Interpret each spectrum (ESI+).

add_spectrum(title="S1", precursor_mz=122.0960, charge="1+", mass_to_charge=[105.0693, 122.0957], rel_int=[100.0, 18.0], label=["C8H9+ (NH3 lost)", "C8H12N+ (precursor)"])
-> The ion is C8H12N+. (p = 1.00). Elutes at 378 s.

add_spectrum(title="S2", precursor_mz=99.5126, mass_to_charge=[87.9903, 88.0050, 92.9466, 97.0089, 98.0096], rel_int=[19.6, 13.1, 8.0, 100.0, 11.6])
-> Unassigned. Elutes at 398 s.

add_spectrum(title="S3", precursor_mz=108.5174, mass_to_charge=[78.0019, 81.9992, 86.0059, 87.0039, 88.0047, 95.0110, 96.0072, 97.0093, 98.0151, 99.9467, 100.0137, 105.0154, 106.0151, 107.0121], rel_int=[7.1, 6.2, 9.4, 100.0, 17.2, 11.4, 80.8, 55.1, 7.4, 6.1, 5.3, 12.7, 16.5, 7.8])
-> Unknown. Elutes at 602 s.

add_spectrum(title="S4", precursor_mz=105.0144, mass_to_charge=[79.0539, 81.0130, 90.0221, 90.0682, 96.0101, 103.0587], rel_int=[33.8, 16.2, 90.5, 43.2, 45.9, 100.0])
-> Unassigned. Elutes at 609 s.

add_spectrum(title="S5", precursor_mz=122.0962, charge="1+", mass_to_charge=[90.9483, 99.9468, 103.0551, 105.0698, 106.0682, 108.9624, 110.9395, 111.9656, 113.9629, 117.9580, 119.9939, 122.0958], rel_int=[9.9, 23.9, 4.6, 100.0, 8.3, 12.6, 4.1, 5.5, 45.7, 5.7, 7.6, 29.6], label=["", "", "", "C8H9+ (NH3 lost)", "", "", "", "", "", "", "", "C8H12N+ (precursor)"])
-> The ion is C8H12N+. Likely class: Benzene and substituted derivatives. (p = 0.98). Elutes at 621 s.

add_spectrum(title="S6", precursor_mz=122.0962, charge="1+", mass_to_charge=[79.0173, 79.0520, 81.9353, 90.9488, 97.9547, 99.9487, 100.9411, 100.9493, 105.0702, 105.9306, 113.9639, 115.9471, 116.9702, 122.0979], rel_int=[11.0, 6.5, 4.5, 19.9, 7.0, 14.6, 5.1, 7.9, 100.0, 7.3, 19.7, 7.6, 9.8, 34.0], label=["", "", "", "", "", "", "", "", "C8H9+ (NH3 lost)", "", "", "", "", ""])
-> The ion is C8H12N+. Likely class: Benzene and substituted derivatives. (p = 0.98). Elutes at 623 s.

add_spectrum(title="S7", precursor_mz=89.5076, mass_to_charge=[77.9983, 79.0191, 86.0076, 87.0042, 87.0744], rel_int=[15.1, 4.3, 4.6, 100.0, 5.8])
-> Unassigned. Elutes at 624 s.

add_spectrum(title="S8", precursor_mz=139.0869, charge="1+", mass_to_charge=[96.0506, 96.0702, 99.9397, 108.0700, 109.0746, 116.9706, 117.9423, 121.0749, 125.9682, 126.9473, 126.9659, 131.9756, 134.9581, 139.0856], rel_int=[11.1, 9.7, 7.6, 7.6, 55.9, 7.6, 11.1, 64.9, 17.0, 5.2, 13.9, 9.0, 4.5, 100.0], label=["", "", "", "", "C6H9N2+ (CH2O lost)", "", "", "C7H9N2+ (H2O lost)", "", "", "", "", "", "C7H11N2O+ (precursor)"])
-> Ion C7H11N2O+, likely [M+H]+ of C7H10N2O; structure open. (p = 0.92). Elutes at 627 s.
Ranked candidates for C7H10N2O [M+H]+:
- (2,5-dimethylpyrimidin-4-yl)methanol, Cc1ncc(C)c(CO)n1 (0.07)
- 2-(6-methylpyrazin-2-yl)ethanol, Cc1cncc(CCO)n1 (0.05)
- 2-(2-methylidene-1H-pyrazin-3-yl)ethanol, C=C1NC=CN=C1CCO (0.04)
- something else (0.84)

add_spectrum(title="S9", precursor_mz=139.0862, charge="1+", mass_to_charge=[96.0631, 96.9743, 97.0729, 99.9507, 107.0628, 109.0749, 121.0754, 124.0573, 128.0218, 137.1168, 139.0864], rel_int=[2.8, 3.4, 4.3, 4.9, 2.8, 13.0, 27.4, 5.2, 2.4, 2.7, 100.0], label=["", "", "", "", "", "C6H9N2+ (CH2O lost)", "C7H9N2+ (H2O lost)", "", "", "", "C7H11N2O+ (precursor)"])
-> Ion C7H11N2O+, likely [M+H]+ of C7H10N2O; structure open. (p = 0.92). Elutes at 656 s.
Ranked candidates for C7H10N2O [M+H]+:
- (5-cyclopropyl-1H-imidazol-2-yl)methanol, OCc1ncc(C2CC2)[nH]1 (0.20)
- (5-ethenyl-1-methylimidazol-2-yl)methanol, C=Cc1cnc(CO)n1C (0.11)
- 3-(2-methyl-1H-imidazol-5-yl)prop-2-en-1-ol, Cc1ncc(C=CCO)[nH]1 (0.09)
- something else (0.60)

add_spectrum(title="S10", precursor_mz=576.3508, charge="1+", mass_to_charge=[86.0966, 110.0705, 116.0716, 178.1339, 183.1504, 211.1439, 223.1600, 229.1508, 251.1545, 326.2084, 327.2146, 439.2854, 461.2855, 576.3498], rel_int=[10.0, 53.1, 16.7, 49.8, 58.7, 51.0, 43.5, 14.6, 65.7, 72.6, 17.3, 12.5, 38.2, 100.0], label=["C5H12N+", "C5H8N3+", "C5H10NO2+", "C10H16N3+", "C10H19N2O+", "C11H19N2O2+", "", "", "C17H19N2+", "", "", "C24H35N6O2+", "", "C28H46N7O6+ (precursor)"])
-> Ion C28H46N7O6+, likely [M+H]+ of C28H45N7O6; structure open. Likely class: Polypeptides. (p = 0.96). Elutes at 672 s.
Ranked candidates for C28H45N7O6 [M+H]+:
- CC(C)CC(NC(=O)C1CCCN1C(=O)C(CC(C)C)NC(=O)C(N)Cc1cnc[nH]1)C(=O)N1CCCC1C(=O)O (0.13)
- CCC(C)C(NC(=O)C1CCCN1C(=O)C(NC(=O)C(N)Cc1cnc[nH]1)C(C)CC)C(=O)N1CCCC1C(=O)O (in silico) (0.04)
- CCC(C)C(NC(=O)C(N)Cc1cnc[nH]1)C(=O)N1CCCC1C(=O)NC(CC(C)C)C(=O)N1CCCC1C(=O)O (in silico) (0.03)
- something else (0.80)

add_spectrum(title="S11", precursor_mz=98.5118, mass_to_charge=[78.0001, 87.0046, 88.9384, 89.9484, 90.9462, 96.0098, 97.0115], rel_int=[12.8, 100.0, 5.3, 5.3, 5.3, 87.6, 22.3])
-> No confident match or formula. Elutes at 681 s.

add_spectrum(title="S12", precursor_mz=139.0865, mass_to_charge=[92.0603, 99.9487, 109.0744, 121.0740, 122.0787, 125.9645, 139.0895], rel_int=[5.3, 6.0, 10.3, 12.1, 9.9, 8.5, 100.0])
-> No confident match or formula. Elutes at 688 s.

add_spectrum(title="S13", precursor_mz=122.0967, charge="1+", mass_to_charge=[79.0536, 98.9446, 103.0498, 105.0687, 107.0065], rel_int=[9.7, 4.2, 6.6, 100.0, 5.1], label=["C6H7+ (C2H5N lost)", "", "", "C8H9+ (NH3 lost)", ""])
-> The ion is C8H12N+. Likely class: Benzene and substituted derivatives. (p = 1.00). Elutes at 705 s.

add_spectrum(title="S14", precursor_mz=122.0961, charge="1+", mass_to_charge=[89.0020, 90.9453, 93.9590, 98.9405, 99.9442, 100.9482, 105.0695, 106.0750, 114.9661, 115.9313, 115.9505, 122.0949], rel_int=[5.9, 4.6, 6.6, 5.9, 26.3, 6.4, 100.0, 11.5, 5.1, 6.6, 4.9, 12.5], label=["", "", "", "", "", "", "C8H9+ (NH3 lost)", "", "", "", "", "C8H12N+ (precursor)"])
-> The ion is C8H12N+. Likely class: Benzene and substituted derivatives. (p = 0.98). Elutes at 754 s.

add_spectrum(title="S15", precursor_mz=122.0962, charge="1+", mass_to_charge=[88.0231, 89.9439, 90.9468, 99.9471, 103.0557, 104.9726, 105.0687, 107.0185, 108.0217, 108.9559, 113.9655], rel_int=[5.6, 4.2, 6.7, 12.6, 6.9, 4.2, 100.0, 4.0, 4.4, 5.4, 6.2], label=["", "", "", "", "", "", "C8H9+ (NH3 lost)", "", "", "", ""])
-> The ion is C8H12N+. Likely class: Benzene and substituted derivatives. (p = 0.98). Elutes at 755 s.

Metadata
Species named by the depositors: Escherichia coli
Acquired on: maXis 4G
Study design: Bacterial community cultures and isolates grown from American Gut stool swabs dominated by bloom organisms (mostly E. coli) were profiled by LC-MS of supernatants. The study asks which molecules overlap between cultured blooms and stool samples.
Extract: solid-phase extraction, methanol eluate
Medium: tryptic soy broth
Material: culture supernatant
Project: AMG Bloom Attack
Accession: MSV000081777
